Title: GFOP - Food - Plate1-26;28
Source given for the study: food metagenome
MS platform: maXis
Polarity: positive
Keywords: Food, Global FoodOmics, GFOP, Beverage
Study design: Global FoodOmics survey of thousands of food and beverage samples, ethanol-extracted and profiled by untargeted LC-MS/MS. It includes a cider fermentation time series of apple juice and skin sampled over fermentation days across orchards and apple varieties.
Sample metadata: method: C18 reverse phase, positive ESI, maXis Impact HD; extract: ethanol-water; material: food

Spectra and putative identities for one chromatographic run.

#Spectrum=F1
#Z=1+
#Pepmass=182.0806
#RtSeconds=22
91.0544 <100.0> [C7H7+ benzyl/tropylium];
92.0568 <5.4>;
95.0496 <32.6> [C6H7O+ (loss of C3H5NO2)];
103.0546 <3.5> [C8H7+ (loss of CH5NO3)];
105.0446 <2.1>;
107.0490 <17.8> [C7H7O+ hydroxybenzyl];
108.0529 <2.7>;
109.0653 <6.1> [C7H9O+ (loss of C2H3NO2)];
118.0638 <9.1>;
119.0481 <58.1> [C8H7O+ (loss of CH5NO2)];
120.0537 <8.6>;
123.0439 <38.8> [C7H7O2+ (loss of C2H5NO)];
124.0507 <2.7>;
135.0663 <2.2>;
136.0754 <62.6> [C8H10NO+ tyrosine immonium];
137.0778 <4.0>;
141.0147 <2.3>;
147.0454 <6.7>;
165.0547 <3.2> [C9H9O3+ (loss of NH3)]
//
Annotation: Neutral formula C9H11NO3 ([M+H]+); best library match Tyrosine, SMILES NC(Cc1ccc(O)cc1)C(=O)O. Compound class: Carboxylic acids and derivatives.

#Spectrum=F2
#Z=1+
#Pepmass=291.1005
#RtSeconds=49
73.0118 <11.4>;
84.0448 <46.7> [C4H6NO+];
102.0550 <3.8>;
120.0127 <2.5>;
130.0476 <9.8>;
145.0309 <100.0> [C6H9O2S+ (loss of C5H10N2O3)];
146.0374 <8.8>;
147.0232 <5.2>;
162.0567 <3.8>
//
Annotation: Tentative: Glutamyl-S-allylcysteine (C11H18N2O5S, [M+H]+), C=CCSCC(NC(=O)CCC(N)C(=O)O)C(=O)O, or a close isomer. Belongs to Carboxylic acids and derivatives.

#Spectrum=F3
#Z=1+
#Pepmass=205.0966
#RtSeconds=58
91.0541 <4.5> [C7H7+ (loss of C4H6N2O2)];
103.0554 <1.3>;
115.0540 <20.6> [C9H7+ (loss of C2H6N2O2)];
116.0587 <2.7>;
117.0596 <13.5>;
118.0649 <100.0> [C8H8N+ (loss of C3H5NO2)];
119.0680 <7.2>;
130.0643 <19.8> [C9H8N+ indolylmethyl (quinolinium)];
131.0708 <2.2>;
132.0800 <32.9> [C9H10N+ (loss of C2H3NO2)];
133.0828 <3.2>;
140.0516 <1.3>;
142.0643 <22.8> [C10H8N+ (loss of CH5NO2)];
143.0717 <51.9>;
144.0796 <52.2> [C10H10N+ (loss of CH3NO2)];
145.0832 <4.2>;
146.0594 <93.8> [C9H8NO+ (loss of C2H5NO)];
147.0624 <10.7>;
155.0582 <4.2>;
159.0914 <17.1> [C10H11N2+ tryptophan immonium];
160.0752 <2.1>;
160.0946 <2.2>;
170.0600 <19.2> [C11H8NO+ (loss of H2O + NH3)];
171.0634 <2.5>;
188.0700 <14.2> [C11H10NO2+ (loss of NH3)];
189.0720 <1.4>
//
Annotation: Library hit: Tryptophan; C11H12N2O2; [M+H]+; NC(Cc1c[nH]c2ccccc12)C(=O)O. (Indoles and derivatives)

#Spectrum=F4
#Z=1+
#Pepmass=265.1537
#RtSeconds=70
89.0400 <2.5>;
117.0340 <30.5> [C8H5O+ (loss of C6H16N2O2)];
118.0352 <2.5>;
134.0343 <2.3>;
145.0277 <100.0> [C9H5O2+ (loss of C5H16N2O)];
146.0322 <6.6>;
149.0598 <26.7> [C9H9O2+ (loss of C5H12N2O)];
150.0647 <2.3>;
177.0536 <97.1> [C10H9O3+ feruloyl acylium];
178.0564 <6.0>
//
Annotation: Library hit: Feruloylputrescine; C14H20N2O3; [M+H]+; COc1cc(C=CC(=O)NCCCCN)ccc1O. (Cinnamic acids and derivatives)

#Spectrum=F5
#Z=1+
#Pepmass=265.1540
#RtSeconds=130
89.0413 <3.5>;
117.0338 <29.3> [C8H5O+ (loss of C6H16N2O2)];
145.0273 <100.0> [C9H5O2+ (loss of C5H16N2O)];
146.0272 <7.5>;
149.0591 <21.2> [C9H9O2+ (loss of C5H12N2O)];
150.0652 <5.0>;
177.0543 <95.4> [C10H9O3+ feruloyl acylium];
178.0586 <5.2>
//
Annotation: Putatively Feruloylputrescine (C14H20N2O3, [M+H]+): COc1cc(C=CC(=O)NCCCCN)ccc1O. Compound class: Phenylpropanoids and polyketides / Cinnamic acids and derivatives.

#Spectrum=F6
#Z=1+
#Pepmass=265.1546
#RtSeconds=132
89.0403 <3.3>;
117.0329 <20.7> [C8H5O+ (loss of C6H16N2O2)];
118.0375 <3.1>;
134.0364 <3.9>;
135.0427 <2.6>;
145.0279 <100.0> [C9H5O2+ (loss of C5H16N2O)];
146.0299 <5.6>;
149.0592 <23.1> [C9H9O2+ (loss of C5H12N2O)];
150.0590 <1.7>;
177.0543 <89.9> [C10H9O3+ feruloyl acylium];
178.0573 <7.9>;
186.0544 <1.3>;
248.1250 <1.5>
//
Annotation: Neutral formula C14H20N2O3 ([M+H]+); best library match Feruloylputrescine, SMILES Oc1ccc(C=CC(=O)NCCCCN)cc1OC. Class: Cinnamic acids and derivatives.

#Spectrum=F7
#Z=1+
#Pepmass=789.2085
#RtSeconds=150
144.0825 <2.7>;
145.0499 <3.9>;
163.0605 <1.3>;
303.0494 <100.0> [C15H11O7+];
304.0527 <14.8>;
305.0563 <4.2>;
465.1031 <26.0> [C21H21O12+];
466.1079 <7.9>
//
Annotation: The ion is C33H41O22+. Likely class: Flavonoids. (p = 0.99)

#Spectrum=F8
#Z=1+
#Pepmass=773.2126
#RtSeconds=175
127.0371 <1.6>;
145.0496 <1.9>;
287.0548 <100.0> [C15H11O6+];
288.0563 <14.9>;
289.0585 <2.2>;
449.1072 <13.1> [C21H21O11+];
450.1028 <3.7>
//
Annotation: The ion is C33H41O21+. Likely class: Flavonoids. (p = 1.00)

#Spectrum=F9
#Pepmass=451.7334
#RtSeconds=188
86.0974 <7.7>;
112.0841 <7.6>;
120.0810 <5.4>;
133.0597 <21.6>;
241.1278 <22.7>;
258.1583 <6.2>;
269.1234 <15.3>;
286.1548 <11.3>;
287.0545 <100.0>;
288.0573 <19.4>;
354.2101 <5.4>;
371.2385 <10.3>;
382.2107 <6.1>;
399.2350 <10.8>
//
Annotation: Unknown.

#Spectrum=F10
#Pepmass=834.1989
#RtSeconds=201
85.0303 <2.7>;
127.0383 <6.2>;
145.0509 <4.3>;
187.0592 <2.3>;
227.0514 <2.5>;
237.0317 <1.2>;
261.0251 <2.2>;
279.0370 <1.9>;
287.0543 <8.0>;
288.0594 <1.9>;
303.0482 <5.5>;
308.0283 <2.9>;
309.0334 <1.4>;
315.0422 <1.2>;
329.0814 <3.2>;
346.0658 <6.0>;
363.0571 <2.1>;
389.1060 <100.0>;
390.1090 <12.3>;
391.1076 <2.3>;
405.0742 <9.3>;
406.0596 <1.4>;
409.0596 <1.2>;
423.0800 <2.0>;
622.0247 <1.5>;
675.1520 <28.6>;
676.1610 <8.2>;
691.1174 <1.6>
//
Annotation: Unassigned.

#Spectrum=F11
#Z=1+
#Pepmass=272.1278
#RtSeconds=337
99.0660 <2.3>;
103.0533 <2.3> [C8H7+ (loss of C8H11NO3)];
115.0542 <30.1> [C9H7+ (loss of C7H11NO3)];
135.0436 <52.7> [C8H7O2+ (loss of C8H11NO)];
136.0467 <3.1>;
137.0825 <4.3>;
143.0485 <35.9> [C10H7O+ (loss of C6H11NO2)];
144.0520 <3.2>;
159.0426 <4.9>;
171.0437 <25.7> [C11H7O2+ (loss of C5H11NO)];
172.0488 <3.0>;
173.0587 <14.2> [C11H9O2+ (loss of C5H9NO)];
201.0537 <100.0> [C12H9O3+ (loss of C4H9N)];
202.0574 <12.0>;
272.1277 <12.7> [C16H18NO3+ (precursor)]
//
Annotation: C16H17NO3, seen as [M+H]+. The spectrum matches Piperyline, O=C(C=CC=Cc1ccc2c(c1)OCO2)N1CCCC1 (MSI level 2). Class: Organoheterocyclic compounds > Benzodioxoles.

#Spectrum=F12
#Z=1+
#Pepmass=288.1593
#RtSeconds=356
86.0977 <2.9>;
117.0700 <2.2> [C9H9+ (loss of C8H13NO3)];
135.0433 <100.0> [C8H7O2+ methylenedioxybenzyl or methoxybenzoyl];
136.0473 <7.1>;
138.0907 <32.0> [C8H12NO+ (loss of C9H10O2)];
139.0914 <1.9>;
152.1059 <2.2> [C9H14NO+ (loss of C8H8O2)];
153.1135 <3.8>;
161.0590 <4.3> [C10H9O2+ (loss of C7H13NO)];
203.0699 <1.8>;
210.2263 <1.7>;
288.1581 <44.2> [C17H22NO3+ (precursor)]
//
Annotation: C17H21NO3, seen as [M+H]+. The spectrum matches Piperanine, O=C(C=CCCc1ccc2c(c1)OCO2)N1CCCCC1 (MSI level 2). Compound class: Organoheterocyclic compounds > Benzodioxoles.
